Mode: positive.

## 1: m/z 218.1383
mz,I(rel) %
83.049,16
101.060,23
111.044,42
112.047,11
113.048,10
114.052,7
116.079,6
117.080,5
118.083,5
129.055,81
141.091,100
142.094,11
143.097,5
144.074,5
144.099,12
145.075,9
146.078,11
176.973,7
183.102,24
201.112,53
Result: Ion C10H20NO4+, likely [M+NH4]+ of C10H16O4; structure open. It comes off at 445 s.
Annotated peaks: 83.049 C5H7O+ loss of C5H13NO3 | 101.060 C5H9O2+ loss of C5H11NO2 | 111.044 C6H7O2+ loss of C4H13NO2 | 129.055 C6H9O3+ loss of C4H11NO | 141.091 C8H13O2+ loss of C2H7NO2 | 183.102 C10H15O3+ loss of H2O + NH3 | 201.112 C10H17O4+ loss of NH3
Structure candidates for C10H16O4 [M+NH4]+, most likely first: 1,6-dioxacyclododecane-7,12-dione, O=C1CCCCC(=O)OCCCCO1 (8%) | 2,2-dimethyl-1,4-dioxecane-5,10-dione, CC1(C)COC(=O)CCCCC(=O)O1 (7%) | 2,3-dimethyl-1,4-dioxecane-5,10-dione, CC1OC(=O)CCCCC(=O)OC1C (4%) | not listed (81%)

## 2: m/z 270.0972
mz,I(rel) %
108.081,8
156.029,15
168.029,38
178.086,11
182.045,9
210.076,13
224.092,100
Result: Ion C12H16NO6+, likely [M+H]+ of C12H15NO6; structure open. It comes off at 442 s.
Annotated peaks: 108.081 C7H10N+ loss of C5H6O6 | 156.029 C6H6NO4+ loss of C6H10O2 | 168.029 C7H6NO4+ loss of C5H10O2 | 178.086 C10H12NO2+ loss of C2H4O4 | 182.045 C8H8NO4+ loss of C4H8O2 | 210.076 C10H12NO4+ loss of C2H4O2 | 224.092 C11H14NO4+ loss of CH2O2
Structure candidates for C12H15NO6 [M+H]+, most likely first: CC(C)CC(NC(=O)c1ccc(C(=O)O)o1)C(=O)O (in silico) (9%) | CC(C)CC(C(=O)O)N1C(=O)C=C(C(=O)O)CC1=O (7%) | CC(C)CC(NC(=O)c1cc(=O)c(O)co1)C(=O)O (in silico) (7%) | not listed (77%)

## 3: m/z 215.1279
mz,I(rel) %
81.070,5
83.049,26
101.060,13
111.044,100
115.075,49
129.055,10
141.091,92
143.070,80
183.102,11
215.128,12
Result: Composition C11H19O4+; not identified further. It comes off at 444 s.
Annotated peaks: 81.070 C6H9+ loss of C5H10O4 | 83.049 C5H7O+ loss of C6H12O3 | 101.060 C5H9O2+ loss of C6H10O2 | 111.044 C6H7O2+ loss of C5H12O2 | 115.075 C6H11O2+ loss of C5H8O2 | 129.055 C6H9O3+ loss of C5H10O | 141.091 C8H13O2+ loss of C3H6O2 | 143.070 C7H11O3+ loss of C4H8O | 183.102 C10H15O3+ loss of CH4O | 215.128 precursor

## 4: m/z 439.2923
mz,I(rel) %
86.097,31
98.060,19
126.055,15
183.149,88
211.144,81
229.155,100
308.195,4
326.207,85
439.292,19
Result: Ion C22H39N4O5+, likely [M+H]+ of C22H38N4O5; structure open. It comes off at 443 s.
Annotated peaks: 86.097 C5H12N+ | 98.060 C5H8NO+ | 126.055 C6H8NO2+ | 183.149 C10H19N2O+ | 211.144 C11H19N2O2+ | 229.155 C11H21N2O3+ | 308.195 C16H26N3O3+ loss of C6H13NO2 | 326.207 C16H28N3O4+ loss of C6H11NO | 439.292 precursor
Structure candidates for C22H38N4O5 [M+H]+, most likely first: CC(C)CC(N)C(=O)N1CCCC1C(=O)N1CCCC1C(=O)NC(CC(C)C)C(=O)O (9%) | CCC(C)C(N)C(=O)N1CCCC1C(=O)N1CCCC1C(=O)NC(CC(C)C)C(=O)O (in silico) (7%) | CCC(C)C(NC(=O)C1CCCN1C(=O)C1CCCN1C(=O)C(N)CC(C)C)C(=O)O (in silico) (4%) | CCC(C)C(N)C(=O)N1CCCC1C(=O)N1CCCC1C(=O)NC(C(=O)O)C(C)CC (in silico) (4%) | not listed (76%)

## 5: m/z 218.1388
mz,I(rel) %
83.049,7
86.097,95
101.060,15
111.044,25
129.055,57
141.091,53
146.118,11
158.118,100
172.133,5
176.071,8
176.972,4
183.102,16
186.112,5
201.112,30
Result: Composition C10H20NO4+; not identified further. It comes off at 451 s.
Annotated peaks: 83.049 C5H7O+ loss of C5H13NO3 | 86.097 C5H12N+ loss of C5H8O4 | 101.060 C5H9O2+ loss of C5H11NO2 | 111.044 C6H7O2+ loss of C4H13NO2 | 129.055 C6H9O3+ loss of C4H11NO | 141.091 C8H13O2+ loss of C2H7NO2 | 146.118 C7H16NO2+ loss of C3H4O2 | 158.118 C8H16NO2+ loss of C2H4O2 | 172.133 C9H18NO2+ loss of CH2O2 | 183.102 C10H15O3+ loss of H2O + NH3 | 186.112 C9H16NO3+ loss of CH4O | 201.112 C10H17O4+ loss of NH3

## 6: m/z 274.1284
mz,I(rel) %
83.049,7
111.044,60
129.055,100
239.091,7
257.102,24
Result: Composition C12H20NO6+; not identified further. It comes off at 444 s.
Annotated peaks: 83.049 C5H7O+ loss of C7H13NO5 | 111.044 C6H7O2+ loss of C6H13NO4 | 129.055 C6H9O3+ loss of C6H11NO3 | 239.091 C12H15O5+ loss of H2O + NH3 | 257.102 C12H17O6+ loss of NH3

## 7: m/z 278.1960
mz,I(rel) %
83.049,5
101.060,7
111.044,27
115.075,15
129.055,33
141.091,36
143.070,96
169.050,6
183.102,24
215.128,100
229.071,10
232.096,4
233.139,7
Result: Best ion formula, uncertain: C13H28NO5+. It comes off at 443 s.
Annotated peaks: 83.049 C5H7O+ loss of C8H21NO4 | 101.060 C5H9O2+ loss of C8H19NO3 | 111.044 C6H7O2+ loss of C7H21NO3 | 115.075 C6H11O2+ loss of C7H17NO3 | 129.055 C6H9O3+ loss of C7H19NO2 | 141.091 C8H13O2+ loss of C5H15NO3 | 143.070 C7H11O3+ loss of C6H17NO2 | 183.102 C10H15O3+ loss of C3H13NO2 | 215.128 C11H19O4+ loss of C2H9NO | 233.139 C11H21O5+ loss of C2H7N

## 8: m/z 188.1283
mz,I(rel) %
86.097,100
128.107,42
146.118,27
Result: Ion C9H18NO3+, likely [M+H]+ of C9H17NO3; structure open. Class: Carboxylic acids and derivatives. It comes off at 448 s.
Annotated peaks: 86.097 C5H12N+ loss of C4H6O3 | 128.107 C7H14NO+ loss of C2H4O2 | 146.118 C7H16NO2+ loss of C2H2O

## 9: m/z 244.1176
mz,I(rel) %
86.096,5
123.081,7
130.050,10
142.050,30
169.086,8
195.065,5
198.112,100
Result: Ion C11H18NO5+, likely [M+H]+ of C11H17NO5; structure open. Class: Carboxylic acids and derivatives. It comes off at 449 s.
Annotated peaks: 86.096 C5H12N+ loss of C6H6O5 | 123.081 C8H11O+ loss of C3H7NO4 | 130.050 C5H8NO3+ loss of C6H10O2 | 142.050 C6H8NO3+ loss of C5H10O2 | 169.086 C9H13O3+ loss of C2H5NO2 | 195.065 C10H11O4+ loss of CH7NO | 198.112 C10H16NO3+ loss of CH2O2
Structure candidates for C11H17NO5 [M+H]+, most likely first: CC(C)CC(C(=O)O)N1CC(C(=O)O)CC1=O (37%) | CCC(C)C(C(=O)O)N1CC(C(=O)O)CC1=O (5%) | not listed (58%)

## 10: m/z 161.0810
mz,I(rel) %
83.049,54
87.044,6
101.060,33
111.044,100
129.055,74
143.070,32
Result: Ion C7H13O4+, likely [M+H]+ of C7H12O4; structure open. It comes off at 449 s.
Annotated peaks: 83.049 C5H7O+ loss of C2H6O3 | 87.044 C4H7O2+ loss of C3H6O2 | 101.060 C5H9O2+ loss of C2H4O2 | 111.044 C6H7O2+ loss of CH6O2 | 129.055 C6H9O3+ loss of CH4O | 143.070 C7H11O3+ loss of H2O
Structure candidates for C7H12O4 [M+H]+, most likely first: Methyl hexanedioate, COC(=O)CCCCC(=O)O (13%) | pimelic acid, O=C(O)CCCCCC(=O)O (5%) | not listed (82%)

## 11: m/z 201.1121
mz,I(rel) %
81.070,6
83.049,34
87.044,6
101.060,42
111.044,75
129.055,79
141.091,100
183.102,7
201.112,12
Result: Composition C10H17O4+; not identified further. It comes off at 442 s.
Annotated peaks: 81.070 C6H9+ loss of C4H8O4 | 83.049 C5H7O+ loss of C5H10O3 | 87.044 C4H7O2+ loss of C6H10O2 | 101.060 C5H9O2+ loss of C5H8O2 | 111.044 C6H7O2+ loss of C4H10O2 | 129.055 C6H9O3+ loss of C4H8O | 141.091 C8H13O2+ loss of C2H4O2 | 183.102 C10H15O3+ loss of H2O | 201.112 precursor

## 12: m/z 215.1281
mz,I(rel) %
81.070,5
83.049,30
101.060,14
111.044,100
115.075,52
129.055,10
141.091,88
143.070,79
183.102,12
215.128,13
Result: Composition C11H19O4+; not identified further. It comes off at 439 s.
Annotated peaks: 81.070 C6H9+ loss of C5H10O4 | 83.049 C5H7O+ loss of C6H12O3 | 101.060 C5H9O2+ loss of C6H10O2 | 111.044 C6H7O2+ loss of C5H12O2 | 115.075 C6H11O2+ loss of C5H8O2 | 129.055 C6H9O3+ loss of C5H10O | 141.091 C8H13O2+ loss of C3H6O2 | 143.070 C7H11O3+ loss of C4H8O | 183.102 C10H15O3+ loss of CH4O | 215.128 precursor

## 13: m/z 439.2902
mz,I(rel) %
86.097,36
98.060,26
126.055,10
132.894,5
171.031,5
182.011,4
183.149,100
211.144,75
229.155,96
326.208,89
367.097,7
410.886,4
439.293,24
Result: Ion C22H39N4O5+, likely [M+H]+ of C22H38N4O5; structure open. Class: Polypeptides. It comes off at 448 s.
Annotated peaks: 86.097 C5H12N+ | 98.060 C5H8NO+ | 126.055 C6H8NO2+ | 183.149 C10H19N2O+ | 211.144 C11H19N2O2+ | 229.155 C11H21N2O3+ | 326.208 C16H28N3O4+ loss of C6H11NO | 439.293 precursor
Structure candidates for C22H38N4O5 [M+H]+, most likely first: CC(C)CC(N)C(=O)N1CCCC1C(=O)N1CCCC1C(=O)NC(CC(C)C)C(=O)O (9%) | CCC(C)C(N)C(=O)N1CCCC1C(=O)N1CCCC1C(=O)NC(CC(C)C)C(=O)O (in silico) (7%) | CCC(C)C(NC(=O)C1CCCN1C(=O)C1CCCN1C(=O)C(N)CC(C)C)C(=O)O (in silico) (4%) | CCC(C)C(N)C(=O)N1CCCC1C(=O)N1CCCC1C(=O)NC(C(=O)O)C(C)CC (in silico) (4%) | not listed (76%)

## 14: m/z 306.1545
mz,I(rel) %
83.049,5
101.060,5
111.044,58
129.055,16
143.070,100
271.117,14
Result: Composition C13H24NO7+; not identified further. It comes off at 444 s.
Annotated peaks: 83.049 C5H7O+ | 101.060 C5H9O2+ | 111.044 C6H7O2+ loss of C7H17NO5 | 129.055 C6H9O3+ loss of C7H15NO4 | 143.070 C7H11O3+ loss of C6H13NO4 | 271.117 C13H19O6+ loss of H2O + NH3

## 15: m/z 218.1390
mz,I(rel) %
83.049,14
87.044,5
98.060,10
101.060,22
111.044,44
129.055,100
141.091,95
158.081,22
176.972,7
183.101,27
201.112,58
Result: Composition C10H20NO4+; not identified further. It comes off at 439 s.
Annotated peaks: 83.049 C5H7O+ loss of C5H13NO3 | 87.044 C4H7O2+ loss of C6H13NO2 | 101.060 C5H9O2+ loss of C5H11NO2 | 111.044 C6H7O2+ loss of C4H13NO2 | 129.055 C6H9O3+ loss of C4H11NO | 141.091 C8H13O2+ loss of C2H7NO2 | 158.081 C7H12NO3+ loss of C3H8O | 183.101 C10H15O3+ loss of H2O + NH3 | 201.112 C10H17O4+ loss of NH3

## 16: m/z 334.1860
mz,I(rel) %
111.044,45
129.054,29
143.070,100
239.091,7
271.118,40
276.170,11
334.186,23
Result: Ion C15H28NO7+, likely [M+NH4]+ of C15H24O7; structure open. It comes off at 451 s.
Annotated peaks: 111.044 C6H7O2+ | 129.054 C6H9O3+ | 143.070 C7H11O3+ loss of C8H17NO4 | 239.091 C12H15O5+ loss of C3H13NO2 | 271.118 C13H19O6+ loss of C2H9NO | 334.186 precursor

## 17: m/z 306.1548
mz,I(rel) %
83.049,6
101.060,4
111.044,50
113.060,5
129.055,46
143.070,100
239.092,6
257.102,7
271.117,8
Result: Composition C13H24NO7+; not identified further. It comes off at 438 s.
Annotated peaks: 83.049 C5H7O+ | 101.060 C5H9O2+ | 111.044 C6H7O2+ loss of C7H17NO5 | 113.060 C6H9O2+ loss of C7H15NO5 | 129.055 C6H9O3+ loss of C7H15NO4 | 143.070 C7H11O3+ loss of C6H13NO4 | 239.092 C12H15O5+ loss of CH9NO2 | 257.102 C12H17O6+ loss of CH7NO | 271.117 C13H19O6+ loss of H2O + NH3

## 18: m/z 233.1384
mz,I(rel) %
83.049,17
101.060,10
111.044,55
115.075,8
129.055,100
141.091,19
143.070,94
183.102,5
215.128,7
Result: Ion C11H21O5+, likely [M+H]+ of C11H20O5; structure open. It comes off at 449 s.
Annotated peaks: 83.049 C5H7O+ loss of C6H14O4 | 101.060 C5H9O2+ loss of C6H12O3 | 111.044 C6H7O2+ loss of C5H14O3 | 115.075 C6H11O2+ loss of C5H10O3 | 129.055 C6H9O3+ loss of C5H12O2 | 141.091 C8H13O2+ loss of C3H8O3 | 143.070 C7H11O3+ loss of C4H10O2 | 183.102 C10H15O3+ loss of CH6O2 | 215.128 C11H19O4+ loss of H2O

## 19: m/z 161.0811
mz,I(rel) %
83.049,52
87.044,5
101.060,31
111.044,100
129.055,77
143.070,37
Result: Composition C7H13O4+; not identified further. It comes off at 443 s.
Annotated peaks: 83.049 C5H7O+ loss of C2H6O3 | 87.044 C4H7O2+ loss of C3H6O2 | 101.060 C5H9O2+ loss of C2H4O2 | 111.044 C6H7O2+ loss of CH6O2 | 129.055 C6H9O3+ loss of CH4O | 143.070 C7H11O3+ loss of H2O

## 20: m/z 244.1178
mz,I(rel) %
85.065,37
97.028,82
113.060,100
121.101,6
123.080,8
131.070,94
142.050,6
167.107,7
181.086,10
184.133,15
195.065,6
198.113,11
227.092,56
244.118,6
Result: Ion C11H18NO5+, likely [M+NH4]+ of C11H14O5; structure open. It comes off at 439 s.
Annotated peaks: 85.065 C5H9O+ loss of C6H9NO4 | 97.028 C5H5O2+ loss of C6H13NO3 | 113.060 C6H9O2+ loss of C5H9NO3 | 121.101 C9H13+ loss of C2H5NO5 | 123.080 C8H11O+ loss of C3H7NO4 | 131.070 C6H11O3+ loss of C5H7NO2 | 167.107 C10H15O2+ loss of CH3NO3 | 181.086 C10H13O3+ loss of CH5NO2 | 195.065 C10H11O4+ loss of CH7NO | 198.113 C10H16NO3+ loss of CH2O2 | 227.092 C11H15O5+ loss of NH3 | 244.118 precursor
Structure candidates for C11H14O5 [M+NH4]+, most likely first: CC(=O)CCCC(=O)OC1C=C(C)C(=O)O1 (in silico) (8%) | (2,5-dioxocyclopentyl) 5-oxohexanoate, CC(=O)CCCC(=O)OC1C(=O)CCC1=O (4%) | 2-(4,4-dimethyl-2-oxooxolan-3-yl)oxy-2H-pyran-5-one, CC1(C)COC(=O)C1OC1C=CC(=O)CO1 (3%) | not listed (85%)

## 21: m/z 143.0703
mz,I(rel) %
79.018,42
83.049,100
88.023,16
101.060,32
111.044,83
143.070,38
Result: Composition C7H11O3+; not identified further. It comes off at 447 s.
Annotated peaks: 79.018 C5H3O+ loss of C2H8O2 | 83.049 C5H7O+ loss of C2H4O2 | 101.060 C5H9O2+ loss of C2H2O | 111.044 C6H7O2+ loss of CH4O | 143.070 precursor
Structure candidates for C7H10O3 [M+H]+, most likely first: 4,4-dimethoxycyclopent-2-en-1-one, COC1(OC)C=CC(=O)C1 (13%) | 3,4-dimethoxycyclopent-2-en-1-one, COC1=CC(=O)CC1OC (11%) | 3,5-dimethoxycyclopent-2-en-1-one, COC1=CC(=O)C(OC)C1 (3%) | not listed (73%)

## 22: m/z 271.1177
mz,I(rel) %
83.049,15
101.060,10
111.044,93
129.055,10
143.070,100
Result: Best ion formula, uncertain: C13H19O6+. Possibly an in-source product of scan 16. It comes off at 449 s.
Annotated peaks: 83.049 C5H7O+ loss of C8H12O5 | 101.060 C5H9O2+ loss of C8H10O4 | 111.044 C6H7O2+ loss of C7H12O4 | 129.055 C6H9O3+ loss of C7H10O3 | 143.070 C7H11O3+ loss of C6H8O3

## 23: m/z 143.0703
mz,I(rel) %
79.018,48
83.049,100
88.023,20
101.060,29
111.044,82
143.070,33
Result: Composition C7H11O3+; not identified further. It comes off at 442 s.
Annotated peaks: 79.018 C5H3O+ loss of C2H8O2 | 83.049 C5H7O+ loss of C2H4O2 | 101.060 C5H9O2+ loss of C2H2O | 111.044 C6H7O2+ loss of CH4O | 143.070 precursor

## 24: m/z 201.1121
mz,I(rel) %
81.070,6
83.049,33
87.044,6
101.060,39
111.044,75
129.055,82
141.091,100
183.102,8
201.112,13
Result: Composition C10H17O4+; not identified further. It comes off at 448 s.
Annotated peaks: 81.070 C6H9+ loss of C4H8O4 | 83.049 C5H7O+ loss of C5H10O3 | 87.044 C4H7O2+ loss of C6H10O2 | 101.060 C5H9O2+ loss of C5H8O2 | 111.044 C6H7O2+ loss of C4H10O2 | 129.055 C6H9O3+ loss of C4H8O | 141.091 C8H13O2+ loss of C2H4O2 | 183.102 C10H15O3+ loss of H2O | 201.112 precursor

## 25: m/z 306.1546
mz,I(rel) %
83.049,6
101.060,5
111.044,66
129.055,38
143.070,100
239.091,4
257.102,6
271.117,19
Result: Composition C13H24NO7+; not identified further. It comes off at 449 s.
Annotated peaks: 83.049 C5H7O+ | 101.060 C5H9O2+ | 111.044 C6H7O2+ loss of C7H17NO5 | 129.055 C6H9O3+ loss of C7H15NO4 | 143.070 C7H11O3+ loss of C6H13NO4 | 239.091 C12H15O5+ loss of CH9NO2 | 257.102 C12H17O6+ loss of CH7NO | 271.117 C13H19O6+ loss of H2O + NH3

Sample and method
Species: Serratia plymuthica
Mass spectrometer: Q-Exactive
Study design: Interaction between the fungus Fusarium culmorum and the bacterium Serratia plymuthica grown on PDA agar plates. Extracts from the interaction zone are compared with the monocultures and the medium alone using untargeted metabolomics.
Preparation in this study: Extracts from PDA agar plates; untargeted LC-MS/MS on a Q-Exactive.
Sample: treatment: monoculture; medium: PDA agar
Study: Fusarium - Serratia Interaction
Keywords: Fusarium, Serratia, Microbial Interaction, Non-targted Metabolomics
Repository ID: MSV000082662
